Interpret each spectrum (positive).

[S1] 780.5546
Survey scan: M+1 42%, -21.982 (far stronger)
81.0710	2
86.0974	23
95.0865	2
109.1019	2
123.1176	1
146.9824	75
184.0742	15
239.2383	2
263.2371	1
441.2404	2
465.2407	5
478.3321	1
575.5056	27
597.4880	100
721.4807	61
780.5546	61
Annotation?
C42H80NNaO8P+; most likely C42H80NO8P as [M+Na]+. No structure assigned. Likely class: Glycerophospholipids. It comes off at 9.3 min. CE 25.
Assigned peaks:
- 780.5546: C42H80NNaO8P+ precursor
- 575.5056: C35H68NaO4+
- 465.2407: C23H39NaO6P+
- 146.9824: C2H5NaO4P+
- 86.0974: C5H12N+

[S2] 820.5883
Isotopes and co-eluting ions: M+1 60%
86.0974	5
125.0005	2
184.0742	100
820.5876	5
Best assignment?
C47H83NO8P+; most likely C47H82NO8P as [M+H]+. No structure assigned. Likely class: Glycerophospholipids. It comes off at 9.4 min. CE 25.
Assigned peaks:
- 820.5876: C47H83NO8P+ precursor
- 184.0742: C5H15NO4P+
- 86.0974: C5H12N+

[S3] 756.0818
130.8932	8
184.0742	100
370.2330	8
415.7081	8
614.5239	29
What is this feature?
Unknown. It comes off at 9.3 min. CE 25.

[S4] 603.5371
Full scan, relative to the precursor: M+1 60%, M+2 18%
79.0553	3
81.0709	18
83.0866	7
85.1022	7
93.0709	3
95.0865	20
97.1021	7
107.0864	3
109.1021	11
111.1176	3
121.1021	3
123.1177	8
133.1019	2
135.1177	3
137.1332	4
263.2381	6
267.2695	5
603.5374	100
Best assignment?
Composition C39H71O4+; not identified further. It comes off at 9.2 min. CE 25.
Assigned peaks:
- 603.5374: C39H71O4+ precursor
- 267.2695: C18H35O+
- 137.1332: C10H17+
- 135.1177: C10H15+
- 133.1019: C10H13+
- 123.1177: C9H15+
- 121.1021: C9H13+
- 111.1176: C8H15+
- 109.1021: C8H13+
- 107.0864: C8H11+
- 97.1021: C7H13+
- 95.0865: C7H11+
- 93.0709: C7H9+
- 85.1022: C6H13+
- 83.0866: C6H11+
- 81.0709: C6H9+
- 79.0553: C6H7+

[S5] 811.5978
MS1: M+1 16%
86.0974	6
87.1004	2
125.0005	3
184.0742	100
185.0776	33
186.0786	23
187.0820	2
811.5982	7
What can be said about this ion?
No annotation. It comes off at 9.2 min. CE 25.

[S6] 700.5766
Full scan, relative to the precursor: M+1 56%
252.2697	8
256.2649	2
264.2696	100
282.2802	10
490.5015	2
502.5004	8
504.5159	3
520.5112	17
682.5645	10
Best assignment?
hexosylceramide; HexCer 18:1;O2/16:0; C40H77NO8; [M+H]+. It comes off at 9.4 min. CE 25.
Assigned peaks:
- 520.5112: C34H66NO2+ loss of C6H12O6
- 252.2697: C17H34N+

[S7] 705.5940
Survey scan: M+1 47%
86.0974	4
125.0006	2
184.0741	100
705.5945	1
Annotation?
Composition C39H82N2O6P+; not identified further. It comes off at 9.4 min. CE 25.
Assigned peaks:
- 705.5945: C39H82N2O6P+ precursor
- 184.0741: C5H15NO4P+

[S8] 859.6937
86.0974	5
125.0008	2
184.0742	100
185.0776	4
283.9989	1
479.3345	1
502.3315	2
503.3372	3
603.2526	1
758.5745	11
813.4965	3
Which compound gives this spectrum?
Unassigned. It comes off at 9.3 min. CE 25.

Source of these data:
Instrument: Thermo Q Exactive Plus Orbitrap
Study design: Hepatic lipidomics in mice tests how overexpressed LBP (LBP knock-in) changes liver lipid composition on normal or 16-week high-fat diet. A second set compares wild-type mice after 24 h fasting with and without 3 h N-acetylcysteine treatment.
Run type: pooled QC
Method: positive mode, reversed phase C18
Run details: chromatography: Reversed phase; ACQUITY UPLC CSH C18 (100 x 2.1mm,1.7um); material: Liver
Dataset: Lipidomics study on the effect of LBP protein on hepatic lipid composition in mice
